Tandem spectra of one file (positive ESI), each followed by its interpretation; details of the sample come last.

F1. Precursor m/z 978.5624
95.0860  7 [C7H11+]
109.1015  19 [C8H13+]
123.1170  10
127.1119  27 [C8H15O+]
159.1165  5 [C12H15+]
171.1167  5 [C13H15+]
173.1327  5 [C13H17+]
185.1325  12 [C14H17+]
187.1479  7 [C14H19+]
199.1480  8 [C15H19+]
201.1633  5
227.1790  5 [C17H23+]
253.1949  6 [C19H25+]
299.2365  6 [C21H31O+]
403.3356  12 [C30H43+]
421.3463  100 [C30H45O+]
439.3569  71 [C30H47O2+]
457.3673  17 [C30H49O3+]
565.3885  8
571.4009  6 [C35H55O6+]
583.3989  94
601.4097  31 [C36H57O7+]
Annotation: Likely formula C48H80O19 ([M+NH4]+, ion C48H84NO19+). Likely class: Steroids and steroid derivatives. tR 5.9 min.

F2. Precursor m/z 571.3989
73.0291  9 [C3H5O2+]
95.0859  8 [C7H11+]
109.1015  19 [C8H13+]
115.0392  11 [C5H7O3+]
121.1015  6 [C9H13+]
123.1170  6
127.1119  37 [C8H15O+]
149.1326  5 [C11H17+]
159.1166  5 [C12H15+]
161.1324  7 [C12H17+]
173.1328  7 [C13H17+]
175.1484  6 [C13H19+]
185.1325  17 [C14H17+]
187.1480  13 [C14H19+]
199.1479  10 [C15H19+]
201.1636  9 [C15H21+]
253.1949  8 [C19H25+]
403.3351  6 [C30H43+]
421.3464  79 [C30H45O+]
439.3569  13 [C30H47O2+]
553.3894  8 [C35H53O5+ (H2O lost)]
571.4006  100 [C35H55O6+ (precursor)]
Annotation: Ion formula C35H55O6+; adduct and structure open. tR 6.0 min.

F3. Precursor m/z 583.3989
85.0289  20 [C4H5O2+]
95.0859  13 [C7H11+]
109.1015  34 [C8H13+]
123.1169  12
127.1119  50 [C8H15O+]
131.0855  13 [C10H11+]
145.0494  10 [C6H9O4+]
149.1325  10 [C11H17+]
159.1166  10 [C12H15+]
161.1325  11 [C12H17+]
171.1166  10 [C13H15+]
173.1325  34 [C13H17+]
175.1481  10 [C13H19+]
185.1325  43 [C14H17+]
187.1481  24 [C14H19+]
199.1482  15 [C15H19+]
201.1636  16 [C15H21+]
213.1637  10 [C16H21+]
253.1950  13 [C19H25+]
403.3363  14 [C30H43+]
421.3464  89 [C30H45O+]
583.3994  100 [C36H55O6+ (precursor)]
Annotation: Ion formula C36H55O6+; adduct and structure open. tR 6.0 min.

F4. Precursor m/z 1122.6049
95.0860  7 [C7H11+]
109.1015  18 [C8H13+]
123.1171  8
127.1119  16 [C8H15O+]
145.0496  5 [C6H9O4+]
161.1324  6 [C12H17+]
173.1325  6 [C13H17+]
185.1323  9 [C14H17+]
187.1482  7 [C14H19+]
199.1474  6
201.1636  9 [C15H21+]
213.1632  6
403.3352  28 [C30H43+]
421.3463  100 [C30H45O+]
439.3569  56 [C30H47O2+]
449.3410  12 [C31H45O2+]
457.3679  10 [C30H49O3+]
467.3520  36 [C31H47O3+]
485.3627  28 [C31H49O4+]
565.3879  13
583.3986  23
601.4097  9
Annotation: Likely formula C54H88O23 ([M+NH4]+, ion C54H92NO23+). tR 6.0 min.

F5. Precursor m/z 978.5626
85.0289  7 [C4H5O2+]
95.0862  5 [C7H11+]
109.1015  20 [C8H13+]
123.1169  9
127.1119  26 [C8H15O+]
141.1272  4 [C9H17O+]
173.1325  5 [C13H17+]
185.1325  12 [C14H17+]
187.1483  7 [C14H19+]
199.1481  7 [C15H19+]
201.1643  6 [C15H21+]
253.1945  5 [C19H25+]
299.2353  7
403.3359  13 [C30H43+]
421.3464  100 [C30H45O+]
439.3569  69 [C30H47O2+]
457.3673  17 [C30H49O3+]
565.3885  10
571.3987  8 [C35H55O6+]
583.3992  75
601.4099  25 [C36H57O7+]
715.4415  4
Annotation: Likely formula C48H80O19 ([M+NH4]+, ion C48H84NO19+). Likely class: Steroids and steroid derivatives. tR 6.0 min.

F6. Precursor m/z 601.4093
85.0289  17 [C4H5O2+]
95.0859  13 [C7H11+]
109.1015  37 [C8H13+]
121.1014  11 [C9H13+]
123.1169  12
127.1119  62 [C8H15O+]
141.1275  11 [C9H17O+]
145.0496  11 [C6H9O4+]
159.1166  12 [C12H15+]
161.1325  14 [C12H17+]
173.1325  25 [C13H17+]
175.1478  11 [C13H19+]
185.1324  22 [C14H17+]
187.1482  20 [C14H19+]
199.1481  14 [C15H19+]
201.1636  15 [C15H21+]
253.1948  13 [C19H25+]
403.3352  12 [C30H43+]
421.3464  100 [C30H45O+]
439.3570  49 [C30H47O2+]
583.3989  30 [C36H55O6+ (H2O lost)]
601.4105  20 [C36H57O7+ (precursor)]
Annotation: Ion formula C36H57O7+; adduct and structure open. tR 6.0 min.

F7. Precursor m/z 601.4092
85.0289  18 [C4H5O2+]
95.0860  18 [C7H11+]
109.1015  38 [C8H13+]
121.1015  12 [C9H13+]
123.1170  13
127.1119  67 [C8H15O+]
147.1167  11 [C11H15+]
149.1325  12 [C11H17+]
159.1168  12 [C12H15+]
161.1324  14 [C12H17+]
173.1325  22 [C13H17+]
185.1324  26 [C14H17+]
187.1480  23 [C14H19+]
199.1480  14 [C15H19+]
201.1634  15 [C15H21+]
213.1640  11 [C16H21+]
253.1949  13 [C19H25+]
403.3357  12 [C30H43+]
421.3464  100 [C30H45O+]
439.3569  52 [C30H47O2+]
583.3988  27 [C36H55O6+ (H2O lost)]
601.4101  20 [C36H57O7+ (precursor)]
Annotation: Ion formula C36H57O7+; adduct and structure open. tR 5.9 min.

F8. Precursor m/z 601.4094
85.0290  21 [C4H5O2+]
95.0860  18 [C7H11+]
109.1014  47 [C8H13+]
121.1014  12 [C9H13+]
123.1171  13
127.1119  60 [C8H15O+]
145.0493  10 [C6H9O4+]
149.1325  11 [C11H17+]
159.1167  11 [C12H15+]
161.1325  12 [C12H17+]
171.1165  10 [C13H15+]
173.1326  17 [C13H17+]
185.1324  24 [C14H17+]
187.1480  18 [C14H19+]
199.1481  12 [C15H19+]
201.1640  15 [C15H21+]
253.1949  13 [C19H25+]
403.3362  15 [C30H43+]
421.3464  100 [C30H45O+]
439.3570  56 [C30H47O2+]
583.3995  27 [C36H55O6+ (H2O lost)]
601.4103  24 [C36H57O7+ (precursor)]
Annotation: Ion formula C36H57O7+; adduct and structure open. tR 6.0 min.

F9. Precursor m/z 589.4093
73.0290  10 [C3H5O2+]
95.0859  10 [C7H11+]
109.1015  21 [C8H13+]
115.0391  12 [C5H7O3+]
121.1017  8 [C9H13+]
123.1170  11
127.1119  54 [C8H15O+]
149.1324  9 [C11H17+]
159.1168  8 [C12H15+]
161.1323  11 [C12H17+]
173.1326  9 [C13H17+]
185.1326  15 [C14H17+]
187.1480  14 [C14H19+]
199.1484  9 [C15H19+]
201.1640  9 [C15H21+]
227.1798  9 [C17H23+]
253.1948  12 [C19H25+]
421.3462  90 [C30H45O+]
439.3568  100 [C30H47O2+]
457.3670  19 [C30H49O3+]
571.4001  18 [C35H55O6+ (H2O lost)]
589.4124  16 [C35H57O7+ (precursor)]
Annotation: Ion formula C35H57O7+; adduct and structure open. tR 6.0 min.

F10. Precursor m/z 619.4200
85.0289  17 [C4H5O2+]
95.0858  14 [C7H11+]
109.1014  31 [C8H13+]
121.1015  9 [C9H13+]
123.1171  22
127.1119  46 [C8H15O+]
141.1277  14 [C9H17O+]
145.0499  15 [C6H9O4+]
173.1328  10 [C13H17+]
185.1327  13 [C14H17+]
187.1479  8 [C14H19+]
191.1795  8 [C14H23+]
227.1794  8 [C17H23+]
253.1955  9 [C19H25+]
299.2372  8 [C21H31O+]
317.0656  15
403.3357  10
421.3460  88 [C30H45O+]
439.3568  100 [C30H47O2+]
457.3677  28 [C30H49O3+]
583.3987  19 [C36H55O6+ (2 H2O lost)]
601.4103  9 [C36H57O7+ (H2O lost)]
Annotation: Ion formula C36H59O8+; adduct and structure open. tR 6.0 min.

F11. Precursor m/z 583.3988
85.0289  15 [C4H5O2+]
95.0860  12 [C7H11+]
109.1015  28 [C8H13+]
123.1170  13
127.1119  52 [C8H15O+]
131.0856  18 [C10H11+]
145.0497  10 [C6H9O4+]
159.1168  11 [C12H15+]
161.1325  12 [C12H17+]
171.1170  9 [C13H15+]
173.1325  44 [C13H17+]
175.1481  12 [C13H19+]
185.1325  44 [C14H17+]
187.1481  21 [C14H19+]
199.1483  18 [C15H19+]
201.1637  15 [C15H21+]
213.1642  9 [C16H21+]
253.1950  14 [C19H25+]
295.2415  11 [C22H31+]
403.3361  9 [C30H43+]
421.3464  92 [C30H45O+]
583.3990  100 [C36H55O6+ (precursor)]
Annotation: Ion formula C36H55O6+; adduct and structure open. tR 6.0 min.

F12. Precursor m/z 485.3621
69.0706  17 [C5H9+]
81.0705  15 [C6H9+]
95.0860  28 [C7H11+]
107.0859  13 [C8H11+]
109.1015  100 [C8H13+]
119.0855  13 [C9H11+]
121.1015  17 [C9H13+]
123.1170  44
127.1119  41
149.1326  17 [C11H17+]
159.1168  13 [C12H15+]
161.1322  15 [C12H17+]
171.1165  14 [C13H15+]
173.1328  13 [C13H17+]
185.1323  20 [C14H17+]
199.1480  16 [C15H19+]
217.1953  12
403.3346  16
421.3468  51 [C30H45O+ (CH2O2 + H2O lost)]
439.3569  30 [C30H47O2+ (CH2O2 lost)]
467.3523  41 [C31H47O3+ (H2O lost)]
485.3635  50 [C31H49O4+ (precursor)]
Annotation: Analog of Dehydroeburicoic acid (C=C(CCC(C(=O)O)C1CCC2(C)C3=CCC4C(C)(CCC(O)C4(C)C)C3=CCC12C)C(C)C); mass difference +15.9949, +O. Likely C31H48O4, observed as [M+H]+. Treat the relationship as a lead only. tR 6.0 min.

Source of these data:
Organism or sample type: Astragalus canadensis
Instrument: Orbitrap Fusion
This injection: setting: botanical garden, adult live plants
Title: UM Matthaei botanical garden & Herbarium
